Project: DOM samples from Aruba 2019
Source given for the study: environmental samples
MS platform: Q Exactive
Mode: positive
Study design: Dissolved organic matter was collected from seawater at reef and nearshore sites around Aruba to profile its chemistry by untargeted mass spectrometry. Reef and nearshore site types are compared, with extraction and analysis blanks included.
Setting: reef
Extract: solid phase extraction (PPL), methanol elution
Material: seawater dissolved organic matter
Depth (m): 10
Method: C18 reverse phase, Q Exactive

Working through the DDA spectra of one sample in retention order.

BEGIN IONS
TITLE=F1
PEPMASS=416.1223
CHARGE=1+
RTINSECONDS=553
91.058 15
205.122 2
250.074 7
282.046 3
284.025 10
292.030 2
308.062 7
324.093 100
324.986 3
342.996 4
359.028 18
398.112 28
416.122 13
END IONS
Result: Unknown.

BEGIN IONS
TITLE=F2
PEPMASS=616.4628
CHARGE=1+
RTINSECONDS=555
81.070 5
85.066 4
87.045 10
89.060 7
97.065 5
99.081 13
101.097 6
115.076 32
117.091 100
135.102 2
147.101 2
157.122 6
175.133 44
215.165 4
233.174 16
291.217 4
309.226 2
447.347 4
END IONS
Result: [M+NH4]+ of C30H62O11: PPG (10), CC(O)COC(C)COC(C)COC(C)COC(C)COC(C)COC(C)COC(C)COC(C)COC(C)CO, or an isomer much like it. Confidence 0.94.
Annotated peaks: 81.070 = C6H9+; 87.045 = C4H7O2+; 89.060 = C4H9O2+; 97.065 = C6H9O+; 99.081 = C6H11O+; 101.097 = C6H13O+; 115.076 = C6H11O2+; 117.091 = C6H13O2+; 157.122 = C9H17O2+; 175.133 = C9H19O3+; 215.165 = C12H23O3+; 233.174 = C12H25O4+; 291.217 = C15H31O5+
Candidates for C30H62O11 [M+NH4]+, with the chance of each: 0.47 PPG (10), CC(O)COC(C)COC(C)COC(C)COC(C)COC(C)COC(C)COC(C)COC(C)COC(C)CO; 0.10 CC(O)COC(C)COC(C)COC(C)COC(C)COCC(C)OCC(C)OCC(C)OCC(C)OCC(C)O; 0.43 something else

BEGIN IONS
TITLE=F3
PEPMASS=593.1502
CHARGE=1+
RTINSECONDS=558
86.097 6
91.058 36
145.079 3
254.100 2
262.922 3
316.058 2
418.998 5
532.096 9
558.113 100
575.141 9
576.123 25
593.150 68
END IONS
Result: Unknown.

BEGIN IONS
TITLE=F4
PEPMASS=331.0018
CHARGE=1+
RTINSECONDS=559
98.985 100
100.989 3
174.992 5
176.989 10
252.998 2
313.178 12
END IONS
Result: Unknown.

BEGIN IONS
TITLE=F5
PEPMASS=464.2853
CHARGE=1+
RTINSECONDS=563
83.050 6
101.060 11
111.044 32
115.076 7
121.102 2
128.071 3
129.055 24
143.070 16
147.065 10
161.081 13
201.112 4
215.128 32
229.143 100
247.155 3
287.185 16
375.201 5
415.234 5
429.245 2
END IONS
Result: Likely formula C22H38O9 ([M+NH4]+, ion C22H42NO9+). Confidence 0.97.
Annotated peaks: 83.050 = C5H7O+; 101.060 = C5H9O2+; 111.044 = C6H7O2+; 115.076 = C6H11O2+; 129.055 = C6H9O3+; 143.070 = C7H11O3+; 147.065 = C6H11O4+; 161.081 = C7H13O4+; 201.112 = C10H17O4+; 215.128 = C11H19O4+; 229.143 = C12H21O4+; 287.185 = C15H27O5+; 375.201 = C18H31O8+; 415.234 = C21H35O8+

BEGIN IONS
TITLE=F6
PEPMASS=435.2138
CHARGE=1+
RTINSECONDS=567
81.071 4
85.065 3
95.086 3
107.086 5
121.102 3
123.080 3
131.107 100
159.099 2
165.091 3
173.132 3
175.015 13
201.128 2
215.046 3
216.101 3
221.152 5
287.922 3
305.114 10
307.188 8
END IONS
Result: Unassigned.

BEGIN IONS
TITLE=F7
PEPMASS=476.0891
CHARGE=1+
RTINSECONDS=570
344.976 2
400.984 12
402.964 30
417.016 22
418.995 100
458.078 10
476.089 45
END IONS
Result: No annotation.

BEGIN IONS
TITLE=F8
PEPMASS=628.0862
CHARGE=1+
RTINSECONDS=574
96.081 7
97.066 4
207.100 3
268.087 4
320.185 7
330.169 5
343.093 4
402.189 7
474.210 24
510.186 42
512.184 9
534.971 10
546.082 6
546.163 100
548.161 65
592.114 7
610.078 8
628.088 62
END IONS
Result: No annotation.

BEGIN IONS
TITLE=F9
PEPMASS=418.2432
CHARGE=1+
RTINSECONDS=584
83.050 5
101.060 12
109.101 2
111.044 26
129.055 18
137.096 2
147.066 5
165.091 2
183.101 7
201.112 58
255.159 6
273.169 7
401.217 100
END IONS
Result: Ion formula C20H36NO8+; adduct and structure open. Confidence 1.00.
Annotated peaks: 83.050 = C5H7O+; 101.060 = C5H9O2+; 111.044 = C6H7O2+; 129.055 = C6H9O3+; 147.066 = C6H11O4+; 183.101 = C10H15O3+; 201.112 = C10H17O4+; 255.159 = C14H23O4+; 273.169 = C14H25O5+; 401.217 = C20H33O8+

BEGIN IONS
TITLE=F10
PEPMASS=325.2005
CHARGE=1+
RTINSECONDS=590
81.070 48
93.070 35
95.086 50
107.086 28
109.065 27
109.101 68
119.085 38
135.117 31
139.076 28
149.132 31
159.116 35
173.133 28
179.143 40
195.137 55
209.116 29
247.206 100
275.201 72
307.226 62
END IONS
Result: Ion formula C18H29O5+; adduct and structure open. Confidence 0.96.
Annotated peaks: 81.070 = C6H9+; 93.070 = C7H9+; 95.086 = C7H11+; 107.086 = C8H11+; 109.065 = C7H9O+; 109.101 = C8H13+; 119.085 = C9H11+; 135.117 = C10H15+; 139.076 = C8H11O2+; 149.132 = C11H17+; 159.116 = C12H15+; 173.133 = C13H17+; 179.143 = C12H19O+; 195.137 = C12H19O2+; 247.206 = C17H27O+

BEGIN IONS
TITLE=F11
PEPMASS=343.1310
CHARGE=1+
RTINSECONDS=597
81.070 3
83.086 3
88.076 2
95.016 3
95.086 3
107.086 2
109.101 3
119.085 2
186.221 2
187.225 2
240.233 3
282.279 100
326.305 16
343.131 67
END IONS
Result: Unknown.

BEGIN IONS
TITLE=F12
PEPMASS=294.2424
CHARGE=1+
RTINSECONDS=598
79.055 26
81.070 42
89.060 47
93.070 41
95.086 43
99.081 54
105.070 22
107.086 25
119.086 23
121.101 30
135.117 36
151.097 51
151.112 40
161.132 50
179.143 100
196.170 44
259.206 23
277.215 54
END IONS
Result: Ion formula C18H32NO2+; adduct and structure open. Confidence 0.91.
Annotated peaks: 79.055 = C6H7+; 81.070 = C6H9+; 93.070 = C7H9+; 95.086 = C7H11+; 99.081 = C6H11O+; 105.070 = C8H9+; 107.086 = C8H11+; 119.086 = C9H11+; 121.101 = C9H13+; 135.117 = C10H15+; 151.112 = C10H15O+; 161.132 = C12H17+; 179.143 = C12H19O+; 196.170 = C12H22NO+; 259.206 = C18H27O+

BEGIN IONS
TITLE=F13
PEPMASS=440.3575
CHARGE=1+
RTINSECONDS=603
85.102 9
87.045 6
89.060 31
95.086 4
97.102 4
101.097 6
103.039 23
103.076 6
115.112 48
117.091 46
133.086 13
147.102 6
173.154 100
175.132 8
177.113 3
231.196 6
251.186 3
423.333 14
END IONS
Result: Likely formula C22H46O7 ([M+NH4]+, ion C22H50NO7+). Likely class: Organooxygen compounds. Confidence 0.97.
Annotated peaks: 85.102 = C6H13+; 87.045 = C4H7O2+; 89.060 = C4H9O2+; 101.097 = C6H13O+; 103.039 = C4H7O3+; 103.076 = C5H11O2+; 115.112 = C7H15O+; 117.091 = C6H13O2+; 133.086 = C6H13O3+; 147.102 = C7H15O3+; 173.154 = C10H21O2+; 175.132 = C9H19O3+; 231.196 = C13H27O3+; 423.333 = C22H47O7+
Candidates for C22H46O7 [M+NH4]+, with the chance of each: 0.24 CCCCOCC(C)OCC(C)OCC(C)OCC(C)OCC(C)OCC(C)O; 0.07 CCCCOC(C)COC(C)COC(C)COC(C)COC(C)COC(C)CO; 0.69 something else

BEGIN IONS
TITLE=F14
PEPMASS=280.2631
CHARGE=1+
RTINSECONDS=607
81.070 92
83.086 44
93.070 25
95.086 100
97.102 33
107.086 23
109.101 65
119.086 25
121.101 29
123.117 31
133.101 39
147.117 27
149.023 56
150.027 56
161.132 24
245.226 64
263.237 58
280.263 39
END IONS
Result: Ion formula C18H34NO+; adduct and structure open. Confidence 0.99.
Annotated peaks: 81.070 = C6H9+; 83.086 = C6H11+; 93.070 = C7H9+; 95.086 = C7H11+; 97.102 = C7H13+; 107.086 = C8H11+; 109.101 = C8H13+; 119.086 = C9H11+; 121.101 = C9H13+; 123.117 = C9H15+; 133.101 = C10H13+; 147.117 = C11H15+; 245.226 = C18H29+; 263.237 = C18H31O+; 280.263 = C18H34NO+ (precursor)

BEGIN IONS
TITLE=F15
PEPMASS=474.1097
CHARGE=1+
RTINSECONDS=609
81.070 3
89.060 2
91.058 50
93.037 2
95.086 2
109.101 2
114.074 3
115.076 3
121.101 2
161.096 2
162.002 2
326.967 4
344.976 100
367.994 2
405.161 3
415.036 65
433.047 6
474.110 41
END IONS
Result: Not annotated.

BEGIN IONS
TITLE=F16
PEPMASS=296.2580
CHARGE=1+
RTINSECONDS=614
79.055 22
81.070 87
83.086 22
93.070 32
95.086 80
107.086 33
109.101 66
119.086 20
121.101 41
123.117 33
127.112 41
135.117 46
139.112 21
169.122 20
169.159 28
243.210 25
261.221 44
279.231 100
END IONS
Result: Ion formula C18H34NO2+; adduct and structure open. Confidence 1.00.
Annotated peaks: 79.055 = C6H7+; 81.070 = C6H9+; 83.086 = C6H11+; 93.070 = C7H9+; 95.086 = C7H11+; 107.086 = C8H11+; 109.101 = C8H13+; 119.086 = C9H11+; 121.101 = C9H13+; 123.117 = C9H15+; 127.112 = C8H15O+; 135.117 = C10H15+; 139.112 = C9H15O+; 169.122 = C10H17O2+; 169.159 = C11H21O+; 243.210 = C18H27+; 261.221 = C18H29O+; 279.231 = C18H31O2+

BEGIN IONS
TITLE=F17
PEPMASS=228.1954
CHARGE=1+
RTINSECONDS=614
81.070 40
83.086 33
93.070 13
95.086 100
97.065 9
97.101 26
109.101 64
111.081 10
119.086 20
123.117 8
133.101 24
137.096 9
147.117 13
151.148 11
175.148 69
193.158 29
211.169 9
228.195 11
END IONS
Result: Ion formula C13H26NO2+; adduct and structure open. Confidence 1.00.
Annotated peaks: 81.070 = C6H9+; 83.086 = C6H11+; 93.070 = C7H9+; 95.086 = C7H11+; 97.065 = C6H9O+; 97.101 = C7H13+; 109.101 = C8H13+; 111.081 = C7H11O+; 119.086 = C9H11+; 123.117 = C9H15+; 133.101 = C10H13+; 147.117 = C11H15+; 151.148 = C11H19+; 175.148 = C13H19+; 193.158 = C13H21O+; 211.169 = C13H23O2+; 228.195 = C13H26NO2+ (precursor)

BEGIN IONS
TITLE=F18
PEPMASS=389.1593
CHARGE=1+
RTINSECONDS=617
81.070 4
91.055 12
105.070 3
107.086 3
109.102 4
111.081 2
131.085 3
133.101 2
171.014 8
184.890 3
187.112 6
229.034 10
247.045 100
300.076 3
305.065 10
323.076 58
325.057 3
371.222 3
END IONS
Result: Unknown.

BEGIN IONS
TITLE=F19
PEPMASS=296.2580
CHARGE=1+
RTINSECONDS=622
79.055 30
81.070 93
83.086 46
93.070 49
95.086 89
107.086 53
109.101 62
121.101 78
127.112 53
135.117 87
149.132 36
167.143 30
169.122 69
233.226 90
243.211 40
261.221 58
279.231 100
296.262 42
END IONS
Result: Ion formula C18H34NO2+; adduct and structure open. Confidence 1.00.
Annotated peaks: 79.055 = C6H7+; 81.070 = C6H9+; 83.086 = C6H11+; 93.070 = C7H9+; 95.086 = C7H11+; 107.086 = C8H11+; 109.101 = C8H13+; 121.101 = C9H13+; 127.112 = C8H15O+; 135.117 = C10H15+; 149.132 = C11H17+; 167.143 = C11H19O+; 169.122 = C10H17O2+; 233.226 = C17H29+; 243.211 = C18H27+; 261.221 = C18H29O+; 279.231 = C18H31O2+; 296.262 = C18H34NO2+ (precursor)

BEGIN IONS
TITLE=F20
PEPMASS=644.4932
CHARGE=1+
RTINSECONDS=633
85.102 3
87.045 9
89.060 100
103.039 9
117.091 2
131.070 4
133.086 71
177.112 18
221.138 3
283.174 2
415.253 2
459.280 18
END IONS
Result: Likely formula C32H66O11 ([M+NH4]+, ion C32H70NO11+). Confidence 0.90.
Annotated peaks: 87.045 = C4H7O2+; 89.060 = C4H9O2+; 103.039 = C4H7O3+; 133.086 = C6H13O3+; 177.112 = C8H17O4+; 459.280 = C20H43O11+
Candidates for C32H66O11 [M+NH4]+, with the chance of each: 0.37 CCCCCCCCCCCCOCCOCCOCCOCCOCCOCCOCCOCCOCCOCCO; 0.06 CC(C)CC(C)CC(CC(C)C)OCCOCCOCCOCCOCCOCCOCCOCCOCCOCCO; 0.04 CCCCCCCCCCC(C)OCCOCCOCCOCCOCCOCCOCCOCCOCCOCCO (in silico); 0.53 something else

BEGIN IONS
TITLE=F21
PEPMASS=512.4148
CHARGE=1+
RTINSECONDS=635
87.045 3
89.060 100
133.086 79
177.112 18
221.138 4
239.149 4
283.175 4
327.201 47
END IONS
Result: Likely formula C26H54O8 ([M+NH4]+, ion C26H58NO8+). Confidence 0.96.
Annotated peaks: 89.060 = C4H9O2+; 133.086 = C6H13O3+; 177.112 = C8H17O4+; 239.149 = C10H23O6+; 283.175 = C12H27O7+; 327.201 = C14H31O8+
Candidates for C26H54O8 [M+NH4]+, with the chance of each: 0.30 Dodecylheptaglycol, CCCCCCCCCCCCOCCOCCOCCOCCOCCOCCOCCO; 0.05 CCCCCCCCCCC(C)OCCOCCOCCOCCOCCOCCOCCO (in silico); 0.65 something else

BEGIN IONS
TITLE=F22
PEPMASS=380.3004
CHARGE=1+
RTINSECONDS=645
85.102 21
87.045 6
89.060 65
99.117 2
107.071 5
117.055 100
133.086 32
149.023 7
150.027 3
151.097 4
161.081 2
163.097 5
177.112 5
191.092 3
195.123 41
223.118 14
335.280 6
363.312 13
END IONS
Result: Likely formula C19H38O6 ([M+NH4]+, ion C19H42NO6+). Confidence 0.98.
Annotated peaks: 85.102 = C6H13+; 87.045 = C4H7O2+; 89.060 = C4H9O2+; 107.071 = C4H11O3+; 117.055 = C5H9O3+; 133.086 = C6H13O3+; 163.097 = C7H15O4+; 177.112 = C8H17O4+; 195.123 = C8H19O5+; 223.118 = C9H19O6+; 335.280 = C18H39O5+
Candidates for C19H38O6 [M+NH4]+, with the chance of each: 0.46 methyl 2-[2-[2-(2-decoxyethoxy)ethoxy]ethoxy]acetate, CCCCCCCCCCOCCOCCOCCOCC(=O)OC; 0.54 something else

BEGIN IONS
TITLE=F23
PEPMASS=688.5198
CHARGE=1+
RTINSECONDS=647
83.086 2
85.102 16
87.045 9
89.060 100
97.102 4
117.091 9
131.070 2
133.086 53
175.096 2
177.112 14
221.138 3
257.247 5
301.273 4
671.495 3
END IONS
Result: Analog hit: Polidocanol | CCCCCCCCCCCCOCCOCCOCCOCCOCCOCCOCCOCCOCCO | [M+NH4]+ | delta +88.0524 | +C4H8O2. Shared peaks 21, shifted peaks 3. Formula C34H70O12, [M+NH4]+. The formula is firmer than the structure.
Annotated peaks: 83.086 = C6H11+; 85.102 = C6H13+; 87.045 = C4H7O2+; 89.060 = C4H9O2+; 97.102 = C7H13+; 117.091 = C6H13O2+; 131.070 = C6H11O3+; 133.086 = C6H13O3+; 175.096 = C8H15O4+; 177.112 = C8H17O4+; 221.138 = C10H21O5+; 257.247 = C16H33O2+; 301.273 = C18H37O3+; 671.495 = C34H71O12+

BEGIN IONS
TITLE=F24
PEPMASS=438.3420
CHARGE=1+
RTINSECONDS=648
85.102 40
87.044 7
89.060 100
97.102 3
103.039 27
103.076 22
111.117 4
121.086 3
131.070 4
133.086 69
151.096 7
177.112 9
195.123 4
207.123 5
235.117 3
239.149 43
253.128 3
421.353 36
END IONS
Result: Likely formula C22H44O7 ([M+NH4]+, ion C22H48NO7+). Confidence 0.93.
Annotated peaks: 85.102 = C6H13+; 87.044 = C4H7O2+; 89.060 = C4H9O2+; 103.039 = C4H7O3+; 103.076 = C5H11O2+; 111.117 = C8H15+; 131.070 = C6H11O3+; 133.086 = C6H13O3+; 151.096 = C6H15O4+; 177.112 = C8H17O4+; 207.123 = C9H19O5+; 239.149 = C10H23O6+
Candidates for C22H44O7 [M+NH4]+, with the chance of each: 0.30 3,6,9,12,15-Pentaoxaheptacosanoicacid, CCCCCCCCCCCCOCCOCCOCCOCCOCC(=O)O; 0.03 CCCCCCCCCCCCOC(=O)COCCOCCOCCOCCO (in silico); 0.67 something else

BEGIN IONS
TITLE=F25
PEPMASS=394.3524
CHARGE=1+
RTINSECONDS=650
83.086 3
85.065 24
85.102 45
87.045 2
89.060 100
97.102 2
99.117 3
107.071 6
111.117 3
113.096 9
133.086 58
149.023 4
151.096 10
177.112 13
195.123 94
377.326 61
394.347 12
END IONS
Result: Likely formula C21H44O5 ([M+NH4]+, ion C21H48NO5+). Confidence 0.98.
Annotated peaks: 85.065 = C5H9O+; 85.102 = C6H13+; 107.071 = C4H11O3+; 113.096 = C7H13O+; 151.096 = C6H15O4+; 195.123 = C8H19O5+; 377.326 = C21H45O5+
Candidates for C21H44O5 [M+NH4]+, with the chance of each: 0.39 2-[2-[2-(2-tridecoxyethoxy)ethoxy]ethoxy]ethanol, CCCCCCCCCCCCCOCCOCCOCCOCCO; 0.11 2-[2-[2-[2-(11-methyldodecoxy)ethoxy]ethoxy]ethoxy]ethanol, CC(C)CCCCCCCCCCOCCOCCOCCOCCO; 0.03 CCCCCCCCCC(C)CCOCCOCCOCCOCCO (in silico); 0.47 something else

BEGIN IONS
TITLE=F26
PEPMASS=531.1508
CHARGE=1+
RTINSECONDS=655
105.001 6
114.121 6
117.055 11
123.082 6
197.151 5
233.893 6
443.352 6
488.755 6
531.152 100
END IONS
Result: No confident match or formula.

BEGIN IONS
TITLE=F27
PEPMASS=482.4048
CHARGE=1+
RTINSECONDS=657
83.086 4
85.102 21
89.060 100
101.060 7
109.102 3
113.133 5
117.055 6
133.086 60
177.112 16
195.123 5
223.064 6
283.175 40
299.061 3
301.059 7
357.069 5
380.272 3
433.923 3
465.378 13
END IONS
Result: Likely formula C25H52O7 ([M+NH4]+, ion C25H56NO7+). Confidence 0.96.
Annotated peaks: 83.086 = C6H11+; 85.102 = C6H13+; 101.060 = C5H9O2+; 113.133 = C8H17+; 117.055 = C5H9O3+; 195.123 = C8H19O5+; 283.175 = C12H27O7+; 465.378 = C25H53O7+
Candidates for C25H52O7 [M+NH4]+, with the chance of each: 0.30 CCCCCCCCCCCCCOCCOCCOCCOCCOCCOCCO; 0.09 CC(C)CCCCCCCCCCOCCOCCOCCOCCOCCOCCO; 0.61 something else

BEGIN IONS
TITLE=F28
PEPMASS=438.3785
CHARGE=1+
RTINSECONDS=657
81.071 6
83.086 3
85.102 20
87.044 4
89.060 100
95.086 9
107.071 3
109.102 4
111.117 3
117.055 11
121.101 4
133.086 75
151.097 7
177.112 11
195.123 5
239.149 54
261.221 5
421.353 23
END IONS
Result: Likely formula C23H48O6 ([M+NH4]+, ion C23H52NO6+). Likely class: Organooxygen compounds. Confidence 0.96.
Annotated peaks: 81.071 = C6H9+; 85.102 = C6H13+; 87.044 = C4H7O2+; 95.086 = C7H11+; 117.055 = C5H9O3+; 121.101 = C9H13+; 151.097 = C6H15O4+; 195.123 = C8H19O5+; 239.149 = C10H23O6+; 421.353 = C23H49O6+
Candidates for C23H48O6 [M+NH4]+, with the chance of each: 0.30 2-[2-[2-[2-(2-tridecoxyethoxy)ethoxy]ethoxy]ethoxy]ethanol, CCCCCCCCCCCCCOCCOCCOCCOCCOCCO; 0.70 something else

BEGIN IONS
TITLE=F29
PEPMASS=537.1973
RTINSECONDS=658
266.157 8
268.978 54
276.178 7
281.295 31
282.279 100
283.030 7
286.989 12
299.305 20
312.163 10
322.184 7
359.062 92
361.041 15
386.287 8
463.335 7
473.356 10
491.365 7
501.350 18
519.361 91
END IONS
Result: Not annotated.
